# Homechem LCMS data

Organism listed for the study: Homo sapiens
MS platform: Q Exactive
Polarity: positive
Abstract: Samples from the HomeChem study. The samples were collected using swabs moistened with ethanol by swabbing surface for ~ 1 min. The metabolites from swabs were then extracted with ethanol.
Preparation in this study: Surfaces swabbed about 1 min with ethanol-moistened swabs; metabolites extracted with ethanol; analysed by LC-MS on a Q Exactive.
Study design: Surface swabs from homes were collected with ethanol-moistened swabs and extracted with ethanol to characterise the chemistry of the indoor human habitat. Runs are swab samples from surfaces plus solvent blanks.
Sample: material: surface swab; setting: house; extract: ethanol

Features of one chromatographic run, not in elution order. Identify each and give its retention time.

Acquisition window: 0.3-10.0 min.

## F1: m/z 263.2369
LARGE (20-100%):
81.0700 [C6H9+ (C12H22O lost)] 93.0699 [C7H9+ (C11H22O lost)] 95.0855 [C7H11+ (C11H20O lost)] 107.0855 [C8H11+ (C10H20O lost)] 109.1011 [C8H13+ (C10H18O lost)] 119.0855 [C9H11+ (C9H20O lost)] 121.1011 123.1167 [C9H15+ (C9H16O lost)] 133.1011 [C10H13+ (C8H18O lost)] 135.1166 [C10H15+ (C8H16O lost)] 147.1167 [C11H15+ (C7H16O lost)] 161.1324 [C12H17+ (C6H14O lost)] 245.2262 [C18H29+ (H2O lost)] 263.2367 [C18H31O+ precursor]
MEDIUM (5-20%):
79.0545 [C6H7+ (C12H24O lost)] 83.0856 [C6H11+ (C12H20O lost)] 91.0542 [C7H7+ (C11H24O lost)] 105.0698 [C8H9+ (C10H22O lost)] 149.1322 [C11H17+ (C7H14O lost)] 163.1481 [C12H19+ (C6H12O lost)] 175.1480 [C13H19+ (C5H12O lost)] 189.1640 [C14H21+ (C4H10O lost)]
The ion is C18H31O+. Class: Fatty Acyls. Elutes at 6.7 min.

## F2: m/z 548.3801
LARGE (20-100%):
83.0492 [C5H7O+] 83.0856 [C6H11+] 111.0440 [C6H7O2+] 111.0803 [C7H11O+] 129.0546 [C6H9O3+] 175.0964 [C8H15O4+] 285.1329 [C14H21O6+] 513.3416 [C28H49O8+ (H2O + NH3 lost)]
MEDIUM (5-20%):
81.0336 [C5H5O+] 81.0700 [C6H9+] 85.1013 [C6H13+] 95.0491 [C6H7O+] 95.0856 [C7H11+] 109.1011 [C8H13+] 139.0754 [C8H11O2+] 157.0858 [C8H13O3+] 211.2054 [C14H27O+] 303.1436 [C14H23O7+] 357.2627 [C20H37O5+ (C8H17NO4 lost)] 495.3307 [C28H47O7+ (2 H2O + NH3 lost)]
SMALL (0-5%):
93.0334 [C6H5O+] 129.0908 [C7H13O2+]
C28H54NO9+; most likely C28H50O9 as [M+NH4]+. No structure assigned. Elutes at 6.7 min.

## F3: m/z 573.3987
LARGE (20-100%):
81.0337 [C5H5O+] 83.0493 [C5H7O+] 97.1013 [C7H13+] 111.0441 [C6H7O2+] 125.0961 129.0545 [C6H9O3+] 189.1119 [C9H17O4+] 299.1492 [C15H23O6+]
MEDIUM (5-20%):
79.0545 [C6H7+] 81.0703 [C6H9+] 83.0856 [C6H11+] 85.1013 [C6H13+] 93.0700 [C7H9+] 95.0855 [C7H11+] 107.0856 [C8H11+] 109.1012 [C8H13+] 171.1019 [C9H15O3+] 239.2376 [C16H31O+] 317.1584 385.2937 [C22H41O5+ (C9H16O4 lost)] 537.3757 555.3853
C31H57O9+; most likely C31H56O9 as [M+H]+. No structure assigned. Elutes at 7.4 min.

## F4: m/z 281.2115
LARGE (20-100%):
81.0701 [C6H9+] 93.0699 [C7H9+ (C10H20O3 lost)] 95.0855 [C7H11+ (C10H18O3 lost)] 99.0803 [C6H11O+ (C11H18O2 lost)] 109.1012 [C8H13+ (C9H16O3 lost)] 151.1118 [C10H15O+ (C7H14O2 lost)] 263.2009 [C17H27O2+ (H2O lost)] 281.2116 [C17H29O3+ precursor]
MEDIUM (5-20%):
79.0544 [C6H7+] 83.0855 [C6H11+ (C11H18O3 lost)] 95.0490 [C6H7O+ (C11H22O2 lost)] 97.1012 [C7H13+ (C10H16O3 lost)] 105.0699 [C8H9+ (C9H20O3 lost)] 107.0855 [C8H11+ (C9H18O3 lost)] 119.0855 [C9H11+ (C8H18O3 lost)] 121.1010 133.1010 [C10H13+ (C7H16O3 lost)] 135.1166 [C10H15+ (C7H14O3 lost)] 137.0961 [C9H13O+ (C8H16O2 lost)] 147.1171 [C11H15+ (C6H14O3 lost)] 165.1275 [C11H17O+ (C6H12O2 lost)] 217.1954 [C16H25+ (CH2O2 + H2O lost)]
C17H29O3+; most likely C17H28O3 as [M+H]+. No structure assigned. Elutes at 5.3 min.

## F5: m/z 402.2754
LARGE (20-100%):
85.1013 [C6H13+] 97.1012 [C7H13+] 113.0961 [C7H13O+] 125.0962 134.0711 [C7H8N3+] 206.1540 [C13H20NO+ (C10H16N2O2 lost)]
MEDIUM (5-20%):
79.0544 [C6H7+] 81.0701 [C6H9+] 83.0857 [C6H11+] 93.0699 [C7H9+] 95.0855 [C7H11+] 107.0856 [C8H11+] 109.1012 [C8H13+] 121.1013 134.0601 [C8H8NO+] 148.0757 [C9H10NO+] 188.1435 [C13H18N+] 189.1120 246.1488 [C15H20NO2+ (C8H16N2O lost)] 251.2005 [C16H27O2+ (C7H9N3O lost)] 374.2694 384.2642 [C23H34N3O2+ (H2O lost)]
C23H36N3O3+; most likely C23H35N3O3 as [M+H]+. No structure assigned. Elutes at 5.9 min.

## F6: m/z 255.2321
LARGE (20-100%):
79.0544 [C6H7+ (C10H24O2 lost)] 81.0700 [C6H9+ (C10H22O2 lost)] 83.0855 [C6H11+ (C10H20O2 lost)] 93.0700 [C7H9+ (C9H22O2 lost)] 95.0856 [C7H11+ (C9H20O2 lost)] 97.1012 [C7H13+ (C9H18O2 lost)] 107.0855 [C8H11+ (C8H20O2 lost)] 109.1013 [C8H13+ (C8H18O2 lost)] 121.1015 123.1169 [C9H15+ (C7H16O2 lost)] 125.0961 135.1168 [C10H15+ (C6H16O2 lost)] 143.0854 149.1325 157.1015 159.1166 163.1480 171.1169 185.1325 199.1483 213.1640 219.2112 [C16H27+ (2 H2O lost)]
The ion is C16H31O2+. Class: Fatty Acyls. Elutes at 5.7 min.

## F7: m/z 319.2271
LARGE (20-100%):
233.1536 [C15H21O2+ (C5H10O lost)] 261.1849 319.2275 [C20H31O3+ precursor]
MEDIUM (5-20%):
95.0855 [C7H11+] 97.0648 [C6H9O+] 107.0855 [C8H11+] 109.1012 [C8H13+] 119.0854 [C9H11+] 121.1010 145.1011 [C11H13+ (C9H18O3 lost)] 147.1167 [C11H15+ (C9H16O3 lost)] 205.1585 [C14H21O+ (C6H10O2 lost)] 221.1534 301.2169 [C20H29O2+ (H2O lost)]
SMALL (0-5%):
81.0699 [C6H9+] 93.0698 [C7H9+] 105.0700 [C8H9+] 133.1010 [C10H13+ (C10H18O3 lost)] 135.1165 [C10H15+ (C10H16O3 lost)] 159.1169 [C12H15+ (C8H16O3 lost)] 187.1474 [C14H19+ (C6H12O3 lost)] 273.2217
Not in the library, but it fragments like 13-Hydroxy-7,14-labdadien-6-one (C=CC(C)(O)CCC1C(C)=CC(=O)C2C(C)(C)CCCC12C) offset by +13.9793 = +O -H2. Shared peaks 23, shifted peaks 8. Likely C20H30O3, observed as [M+H]+. Treat the relationship as a lead only. Elutes at 5.4 min.

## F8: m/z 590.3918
LARGE (20-100%):
87.0441 [C4H7O2+] 89.0598 [C4H9O2+] 103.0390 [C4H7O3+] 111.0441 [C6H7O2+] 121.0648 [C8H9O+] 175.0967 [C8H15O4+] 233.1902 [C16H25O+] 277.2164 [C18H29O2+]
MEDIUM (5-20%):
81.0702 [C6H9+] 83.0856 [C6H11+] 93.0700 [C7H9+] 95.0853 [C7H11+] 109.1013 [C8H13+] 121.1011 131.0703 [C6H11O3+] 133.0862 [C6H13O3+] 135.0804 147.0804 [C10H11O+] 165.0907 [C10H13O2+] 285.1335 [C14H21O6+] 461.2413 590.3928 [C30H56NO10+ precursor]
C30H56NO10+; most likely C30H52O10 as [M+NH4]+. No structure assigned. Class: Benzene and substituted derivatives. Elutes at 6.0 min.
Chance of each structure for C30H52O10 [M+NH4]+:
  CC(C)(C)CC(C)(C)c1ccc(OCCOCCOCCOCCOCCOCCOCCOCC(=O)O)cc1 (in silico): 0.18
  CCCCCCCCc1ccc(OCCOCCOCCOCCOCCOCCOCCOCC(=O)O)cc1: 0.07
  other: 0.75

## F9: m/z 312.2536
LARGE (20-100%):
252.2323 [C16H30NO+ (C2H4O2 lost)] 270.2429 [C16H32NO2+ (C2H2O lost)] 312.2536 [C18H34NO3+ precursor]
MEDIUM (5-20%):
81.0700 [C6H9+] 83.0857 [C6H11+] 93.0699 [C7H9+] 95.0854 [C7H11+] 97.1013 [C7H13+] 107.0854 [C8H11+] 109.1012 [C8H13+] 114.1278 [C7H16N+ (C11H18O3 lost)] 123.1171 [C9H15+ (C9H19NO3 lost)] 133.1008 [C10H13+ (C8H21NO3 lost)] 135.1166 [C10H15+ (C8H19NO3 lost)] 137.0963 [C9H13O+ (C9H21NO2 lost)] 147.1169 [C11H15+ (C7H19NO3 lost)] 154.1227 [C9H16NO+ (C9H18O2 lost)] 217.1949 [C16H25+ (C2H9NO3 lost)] 235.2056 [C16H27O+ (C2H7NO2 lost)] 277.2169 [C18H29O2+ (H2O + NH3 lost)] 294.2431 [C18H32NO2+ (H2O lost)]
SMALL (0-5%):
151.1116 [C10H15O+ (C8H19NO2 lost)]
The ion is C18H34NO3+. Elutes at 6.1 min.

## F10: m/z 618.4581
LARGE (20-100%):
83.0492 [C5H7O+] 97.1012 [C7H13+] 111.0440 [C6H7O2+] 125.0960 129.0545 [C6H9O3+] 189.1120 [C9H17O4+] 299.1491 [C15H23O6+] 583.4203 [C33H59O8+ (H2O + NH3 lost)]
MEDIUM (5-20%):
81.0337 [C5H5O+] 81.0699 [C6H9+] 83.0856 [C6H11+] 95.0492 [C6H7O+] 95.0856 [C7H11+] 107.0855 [C8H11+] 109.1011 [C8H13+] 123.1166 [C9H15+] 171.1014 [C9H15O3+] 263.1286 [C15H19O4+] 317.1596 [C15H25O7+] 413.3266 [C24H45O5+] 565.4109 [C33H57O7+ (2 H2O + NH3 lost)]
SMALL (0-5%):
85.1013 [C6H13+]
C33H64NO9+; most likely C33H60O9 as [M+NH4]+. No structure assigned. Elutes at 7.9 min.

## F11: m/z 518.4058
LARGE (20-100%):
97.1011 [C7H13+] 125.0959 189.1119 [C9H17O4+] 227.1279 [C12H19O4+] 245.1386 [C12H21O5+] 313.2735 [C19H37O3+] 483.3685 [C28H51O6+ (H2O + NH3 lost)]
MEDIUM (5-20%):
79.0544 [C6H7+] 81.0700 [C6H9+] 83.0858 [C6H11+] 85.1013 [C6H13+] 89.9761 95.0855 [C7H11+] 107.0854 [C8H11+] 109.1010 [C8H13+] 111.1163 [C8H15+] 135.0800 171.1018 [C9H15O3+]
The ion is C28H56NO7+. Class: Glycerolipids. Elutes at 7.7 min.

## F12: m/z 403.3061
LARGE (20-100%):
81.0336 [C5H5O+] 81.0700 [C6H9+] 83.0492 [C5H7O+] 85.0285 [C4H5O2+] 85.1012 [C6H13+] 95.0855 [C7H11+] 99.0440 [C5H7O2+] 109.1012 [C8H13+] 111.0441 [C6H7O2+] 129.0182 [C5H5O4+] 129.0545 [C6H9O3+] 147.0650 [C6H11O4+] 385.2966
MEDIUM (5-20%):
83.0857 [C6H11+] 87.0441 [C4H7O2+] 93.0699 [C7H9+] 97.1011 [C7H13+] 103.0390 [C4H7O3+] 123.1168 [C9H15+] 137.1320 [C10H17+] 185.0812 [C9H13O4+] 239.2370 [C16H31O+ (C6H12O5 lost)]
C22H43O6+; most likely C22H42O6 as [M+H]+. No structure assigned. Elutes at 6.8 min.
Chance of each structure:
  Span 40, CCCCCCCCCCCCCCCC(=O)OCC(O)C1OCC(O)C1O as [M+H]+: 0.28
  CCCCCCCCCCCCCCCC(=O)OC(CO)C(O)C(O)C(O)CO as [M+H-H2O]+: 0.18
  CCCCCCCCCCCCCCCC(=O)OC(C(O)CO)C(O)C(O)CO as [M+H-H2O]+: 0.18
  2,3,4,5,6-pentahydroxyhexyl hexadecanoate, CCCCCCCCCCCCCCCC(=O)OCC(O)C(O)C(O)C(O)CO as [M+H-H2O]+: 0.10
  other: 0.26

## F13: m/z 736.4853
LARGE (20-100%):
87.0442 [C4H7O2+] 89.0598 [C4H9O2+] 103.0390 [C4H7O3+] 247.2058 [C17H27O+] 291.2318 [C19H31O2+]
MEDIUM (5-20%):
85.1013 [C6H13+] 93.0700 [C7H9+] 107.0856 [C8H11+] 121.0648 [C8H9O+] 125.0961 131.0700 [C6H11O3+] 133.0860 [C6H13O3+] 135.0806 147.0656 [C6H11O4+] 147.0804 [C10H11O+] 163.1120 [C11H15O+] 165.0911 [C10H13O2+] 175.0967 [C8H15O4+]
SMALL (0-5%):
119.0856 [C9H11+] 145.1012 [C11H13+] 149.0966 [C10H13O+] 235.1168
C37H70NO13+; most likely C37H66O13 as [M+NH4]+. No structure assigned. Elutes at 6.4 min.
Chance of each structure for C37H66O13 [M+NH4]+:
  CCCCCCCCCc1ccc(OCCOCCOCCOCCOCCOCCOCCOCCOCCOCCOCC(=O)O)cc1: 0.45
  CCC(C)CCC(CC)c1ccc(OCCOCCOCCOCCOCCOCCOCCOCCOCCOCCOCC(=O)O)cc1: 0.07
  other: 0.48

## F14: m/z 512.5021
LARGE (20-100%):
256.2635 [C16H34NO+] 283.2631 [C18H35O2+] 512.5035 [C32H66NO3+ precursor]
MEDIUM (5-20%):
88.0756 [C4H10NO+] 102.0916 [C5H12NO+] 228.2321 [C14H30NO+] 274.2747 [C16H36NO2+] 311.2950 [C20H39O2+]
SMALL (0-5%):
85.1012 117.0910 [C6H13O2+] 180.1013 400.1458
The ion is C32H66NO3+. Elutes at 8.1 min.
